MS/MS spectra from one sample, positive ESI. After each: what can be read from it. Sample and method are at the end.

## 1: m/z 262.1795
	262.1795[100] <C16H24NO2+ precursor>
	245.1524[1] <C16H21O2+ loss of NH3>
	221.0803[12]
	192.1016[5] <C11H14NO2+ loss of C5H10>
	166.0858[5] <C9H12NO2+ loss of C7H12>
	165.0901[1] <C10H13O2+ loss of C6H11N>
	152.0701[1] <C8H10NO2+ loss of C8H14>
	138.0546[4] <C7H8NO2+ loss of C9H16>
	124.0391[13] <C6H6NO2+ loss of C10H18>
	121.1007[1] <C9H13+ loss of C7H11NO2>
	111.0439[4] <C6H7O2+ loss of C10H17N>
	97.1011[2] <C7H13+ loss of C9H11NO2>
	95.0850[1] <C7H11+ loss of C9H13NO2>
	81.0696[1] <C6H9+ loss of C10H15NO2>
	69.0335[2] <C4H5O+ loss of C12H19NO>
Call: Ion C16H24NO2+, likely [M+H]+ of C16H23NO2; structure open. Retention 11.9 min.
Candidates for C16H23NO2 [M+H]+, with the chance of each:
- C=CC1(C)CC(C)CC(C)C1c1c(O)cc[nH]c1=O 0.16
- deoxy-PF1140, CC1CC(C)C2c3c(ccnc3O)OC(C)C2(C)C1 0.16
- Hypocrellutin C, CC1CC(C)C2c3c(O)ccnc3OC(C)(C1)C2C 0.04
- CCC1CC(CC)C2C3CC(c4c(O)[nH]c(O)c43)C12 0.04
- none of these 0.60

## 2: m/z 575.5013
	575.5014[67] <C37H67O4+ precursor>
	263.2367[8] <C18H31O+>
	239.2367[8] <C16H31O+>
	137.1322[9] <C10H17+>
	133.1011[8] <C10H13+>
	123.1165[22] <C9H15+>
	121.1010[13] <C9H13+>
	109.1010[42] <C8H13+>
	107.0853[11] <C8H11+>
	97.1010[19] <C7H13+>
	95.0853[100] <C7H11+>
	93.0697[18] <C7H9+>
	91.0540[9] <C7H7+>
	85.1010[33] <C6H13+>
	83.0854[32] <C6H11+>
	81.0697[100] <C6H9+>
	79.0541[15] <C6H7+>
	71.0854[53] <C5H11+>
	69.0698[33] <C5H9+>
	67.0542[69] <C5H7+>
	57.0701[62] <C4H9+>
	55.0545[16] <C4H7+>
Call: Composition C37H67O4+; not identified further. Likely class: Glycerolipids. Retention 12.0 min.

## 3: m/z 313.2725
	313.2728[100] <C19H37O3+ precursor>
	273.0736[4]
	273.0356[6]
	268.2629[7]
	257.2468[8] <C16H33O2+ loss of C3H4O>
	250.2521[9]
	239.2355[5] <C16H31O+ loss of C3H6O2>
	123.1165[8] <C9H15+ loss of C10H22O3>
	109.1009[15] <C8H13+>
	97.1011[9] <C7H13+>
	95.0852[31] <C7H11+>
	89.0594[5]
	85.1010[32] <C6H13+>
	83.0853[18] <C6H11+>
	81.0697[18] <C6H9+>
	74.0234[5]
	71.0854[51] <C5H11+>
	69.0698[14] <C5H9+>
	67.0542[12] <C5H7+>
	57.0701[59] <C4H9+>
	57.0336[19] <C3H5O+>
	55.0544[5] <C4H7+>
Call: Composition C19H37O3+; not identified further. Retention 12.0 min.

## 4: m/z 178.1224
	178.1221[100] <C11H16NO+ precursor>
	162.1022[2]
	161.0592[4]
	160.0754[2]
	160.0391[2]
	155.9744[3]
	136.0755[2] <C8H10NO+ loss of C3H6>
	133.0647[2] <C9H9O+ loss of C2H7N>
	120.0521[2]
	119.0489[37] <C8H7O+ loss of C3H9N>
	91.0540[7] <C7H7+ loss of C4H9NO>
	58.0653[17] <C3H8N+ loss of C8H8O>
Call: Composition C11H16NO+; not identified further. Retention 12.1 min.
Candidates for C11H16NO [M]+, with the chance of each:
- (3-formylphenyl)methyl-trimethylazanium, C[N+](C)(C)Cc1cccc(C=O)c1 0.20
- (2-formylphenyl)methyl-trimethylazanium, C[N+](C)(C)Cc1ccccc1C=O 0.20
- trimethyl(phenacyl)azanium, C[N+](C)(C)CC(=O)c1ccccc1 0.16
- (4-formylphenyl)methyl-trimethylazanium, C[N+](C)(C)Cc1ccc(C=O)cc1 0.04
- none of these 0.40

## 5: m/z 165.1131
	165.1133[47] <C8H13N4+ precursor>
	149.0913[5]
	148.0866[100] <C8H10N3+ loss of NH3>
	124.0867[25] <C6H10N3+ loss of C2H3N>
	107.0602[72] <C6H7N2+ loss of C2H6N2>
Call: Composition C8H13N4+; not identified further. Retention 12.1 min.

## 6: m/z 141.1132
	141.1131[100] <C6H13N4+ precursor>
	112.0867[37] <C5H10N3+ loss of CH3N>
	98.0711[12] <C4H8N3+ loss of C2H5N>
	85.0758[16] <C4H9N2+ loss of C2H4N2>
	71.0603[3] <C3H7N2+ loss of C3H6N2>
	58.0653[3] <C3H8N+ loss of C3H5N3>
Call: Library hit: Methenamine; C6H12N4; [M+H]+; C1N2CN3CN1CN(C2)C3. Class: Organoheterocyclic compounds > Triazinanes. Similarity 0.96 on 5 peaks. Retention 12.1 min.

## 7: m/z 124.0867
	124.0868[100] <C6H10N3+ precursor>
	108.0552[1] <C5H6N3+ loss of CH4>
	107.0602[3] <C6H7N2+ loss of NH3>
	97.0647[1]
	97.0282[1]
	96.0442[3]
	95.0490[2]
	84.0555[1] <C3H6N3+ loss of C3H4>
	84.0443[1]
	83.0602[3] <C4H7N2+ loss of C2H3N>
	83.0490[1]
	82.0651[1] <C5H8N+ loss of CH2N2>
	81.0698[1]
	80.0494[1] <C5H6N+ loss of CH4N2>
	79.0542[1]
	67.0542[1] <C5H7+ loss of CH3N3>
Call: Composition C6H10N3+; not identified further. Likely class: Diazines. Retention 12.1 min.

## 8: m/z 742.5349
	602.5205[11]
	601.5175[49] <C39H69O4+ loss of C2H8NO4P>
	339.2882[22] <C21H39O3+>
	337.2726[13] <C21H37O3+>
	309.2974[7]
	308.2939[53] <C20H38NO+>
	307.2815[19]
	306.2783[100] <C20H36NO+>
	135.1165[8] <C10H15+>
	123.1165[8] <C9H15+>
	121.1009[10] <C9H13+>
	109.1010[13] <C8H13+>
	107.0853[6] <C8H11+>
	97.1010[9] <C7H13+>
	95.0853[27] <C7H11+>
	93.0697[9] <C7H9+>
	83.0853[15] <C6H11+>
	81.0697[28] <C6H9+>
	69.0698[16] <C5H9+>
	67.0542[21] <C5H7+>
	57.0700[5] <C4H9+>
	55.0545[7] <C4H7+>
Call: Fragments are those of a phosphatidylethanolamine. Mass fits PE 36:3, C41H76NO8P, as [M+H]+. Only the total of carbons and double bonds is known. Retention 12.1 min.

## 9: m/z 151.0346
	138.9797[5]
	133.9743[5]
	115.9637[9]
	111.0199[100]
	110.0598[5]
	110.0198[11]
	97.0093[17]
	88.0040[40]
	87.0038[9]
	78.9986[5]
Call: No confident match or formula. Retention 12.2 min.

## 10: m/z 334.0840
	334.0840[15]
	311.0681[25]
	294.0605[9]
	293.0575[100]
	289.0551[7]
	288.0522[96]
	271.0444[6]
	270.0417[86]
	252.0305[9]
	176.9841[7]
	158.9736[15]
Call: No confident match or formula. Retention 12.4 min.

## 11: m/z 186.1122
	181.9505[10]
	167.1062[13]
	163.9643[11]
	163.9401[11]
	134.9620[14]
	131.9739[8]
	123.9450[8]
	123.1167[8]
	121.1009[21]
	119.9750[21]
	118.9672[12]
	117.9592[9]
	116.9516[12]
	113.9634[11]
	102.0911[92] <C5H12NO+ loss of C4H4O2>
	102.0548[83] <C4H8NO2+ loss of C5H8O>
	93.0696[8] <C7H9+ loss of C2H7NO3>
	85.0647[10] <C5H9O+ loss of C4H7NO2>
	85.0282[45] <C4H5O2+ loss of C5H11NO>
	81.0697[27] <C6H9+ loss of C3H7NO3>
	57.0701[100] <C4H9+ loss of C5H7NO3>
	55.9346[8]
Call: Ion C9H16NO3+, likely [M+H]+ of C9H15NO3; structure open. Retention 12.5 min.
Candidates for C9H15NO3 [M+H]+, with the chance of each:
- 2-methyl-N-(3-oxobutanoyl)butanamide, CCC(C)C(=O)NC(=O)CC(C)=O 0.04
- N-(3-oxobutanoyl)pentanamide, CCCCC(=O)NC(=O)CC(C)=O 0.03
- CC(=O)CC(=O)NC(=O)CC(C)C (in silico) 0.03
- none of these 0.90

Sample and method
Sample origin: Alternaria
Acquired on: Q Exactive
This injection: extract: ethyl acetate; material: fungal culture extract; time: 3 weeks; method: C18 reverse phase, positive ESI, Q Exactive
Data set: Chemical and Genetic Fungal Diversity
Tags: LCMS, ALTERNARIA
